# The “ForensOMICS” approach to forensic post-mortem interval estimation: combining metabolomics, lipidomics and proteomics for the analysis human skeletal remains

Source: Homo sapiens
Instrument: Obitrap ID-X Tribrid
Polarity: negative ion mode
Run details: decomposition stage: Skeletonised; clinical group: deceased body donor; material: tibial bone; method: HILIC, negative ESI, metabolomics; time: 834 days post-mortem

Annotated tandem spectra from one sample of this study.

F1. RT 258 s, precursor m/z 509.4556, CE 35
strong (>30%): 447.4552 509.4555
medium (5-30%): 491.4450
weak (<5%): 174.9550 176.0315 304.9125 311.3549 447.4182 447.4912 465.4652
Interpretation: C32H61O4-; most likely C32H62O4 as [M-H]-. No structure assigned. Likely class: Fatty Acyls.
Ranked candidates for C32H62O4 [M-H]-: dotriacontanedioic acid, O=C(O)CCCCCCCCCCCCCCCCCCCCCCCCCCCCCCC(=O)O: 0.30 | 15,16-dimethyltriacontanedioic acid, CC(CCCCCCCCCCCCCC(=O)O)C(C)CCCCCCCCCCCCCC(=O)O: 0.04 | something else: 0.66
Peak formulas, by exact mass: 447.4552: C31H59O- (CH2O3 lost) | 465.4652: C31H61O2- (CO2 lost) | 491.4450: C32H59O3- (H2O lost) | 509.4555: C32H61O4- (precursor)

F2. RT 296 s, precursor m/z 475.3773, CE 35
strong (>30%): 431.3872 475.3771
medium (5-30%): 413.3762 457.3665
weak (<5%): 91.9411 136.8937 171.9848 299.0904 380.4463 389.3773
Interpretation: C30H51O4-; most likely C30H52O4 as [M-H]-. No structure assigned.
Peak formulas, by exact mass: 389.3773: C27H49O- (C3H2O3 lost) | 413.3762: C29H49O- (CH2O3 lost) | 431.3872: C29H51O2- (CO2 lost) | 457.3665: C30H49O3- (H2O lost) | 475.3771: C30H51O4- (precursor)

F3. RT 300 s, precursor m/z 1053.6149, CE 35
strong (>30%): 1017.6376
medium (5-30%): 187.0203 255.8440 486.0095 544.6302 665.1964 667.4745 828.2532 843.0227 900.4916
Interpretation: Unassigned.

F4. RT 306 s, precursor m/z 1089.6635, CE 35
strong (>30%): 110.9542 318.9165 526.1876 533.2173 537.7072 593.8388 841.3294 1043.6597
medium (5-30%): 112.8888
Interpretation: Unknown.

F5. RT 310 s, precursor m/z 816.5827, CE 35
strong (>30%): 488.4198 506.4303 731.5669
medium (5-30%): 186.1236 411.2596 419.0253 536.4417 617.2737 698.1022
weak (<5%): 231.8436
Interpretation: No confident match or formula.
